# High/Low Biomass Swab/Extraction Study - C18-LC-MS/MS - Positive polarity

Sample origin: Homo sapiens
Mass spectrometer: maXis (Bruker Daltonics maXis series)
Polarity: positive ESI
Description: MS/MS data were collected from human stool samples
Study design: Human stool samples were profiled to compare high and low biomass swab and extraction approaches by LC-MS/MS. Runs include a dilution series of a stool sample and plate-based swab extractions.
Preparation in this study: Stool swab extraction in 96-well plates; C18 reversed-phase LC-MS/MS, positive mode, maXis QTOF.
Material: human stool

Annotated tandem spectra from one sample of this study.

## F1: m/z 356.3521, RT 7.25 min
abundant (> 20 %): 338.3409 [C22H44NO+ (H2O lost)],339.3416. less abundant (5–20 %): 95.0853 [C7H11+],97.1066,99.0628,111.1128,121.1003 [C9H13+],123.1149,128.1090,149.1326 [C11H17+],151.1082,156.1398 [C9H18NO+],156.1798,163.1497 [C12H19+],164.1529,165.1632 [C12H21+],170.1859,191.1761,202.1646,219.1696,227.2097,228.2178,229.0776,235.1355,255.2520,262.2590,284.2078,303.3050 [C22H39+ (2 H2O + NH3 lost)],313.2834,315.2892,321.3174 [C22H41O+ (H2O + NH3 lost)],327.2100,332.3066,340.3584,354.3255,354.3682.
ID: The ion is C22H46NO2+. Estimated probability 0.98.

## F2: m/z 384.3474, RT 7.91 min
abundant (> 20 %): 338.3412 [C22H44NO+ (CH2O2 lost)],339.3424. less abundant (5–20 %): 97.1010 [C7H13+],111.0792 [C7H11O+],111.1169 [C8H15+],112.1210,114.1065,125.0925,135.0797 [C9H11O+],137.1325 [C10H17+],139.1116 [C9H15O+],139.1468 [C10H19+],155.0585,156.1343,170.1935,177.1666,194.1021,199.0864,211.0949,212.1158,226.1229,299.9173,303.2971,313.2037,314.9514,321.3121,338.0914,339.3977,340.3470,340.3800,345.2945,346.2076,382.1965,382.2237,382.3798,382.4391.
ID: The ion is C23H46NO3+. Estimated probability 0.92.

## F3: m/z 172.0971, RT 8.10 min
abundant (> 20 %): 87.0431 [C4H7O2+ (C4H7NO lost)],153.9562,155.0708 [C8H11O3+ (NH3 lost)],172.0967 [precursor].
ID: The ion is C8H14NO3+. Estimated probability 0.96.

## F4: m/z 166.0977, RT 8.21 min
abundant (> 20 %): 124.0863 [C6H10N3+ (C2H2O lost)],166.0982 [precursor]. less abundant (5–20 %): 82.0277 [C4H4NO+ (C4H8N2 lost)],107.0583,108.0803 [C7H10N+ (CH2N2O lost)],125.0867,126.0909.
ID: Likely formula C8H11N3O ([M+H]+, ion C8H12N3O+). Estimated probability 0.92.
Ranked candidates for C8H11N3O [M+H]+: N-(4,6-dimethylpyrimidin-2-yl)acetamide, CC(=O)Nc1nc(C)cc(C)n1: 0.18; not listed: 0.82
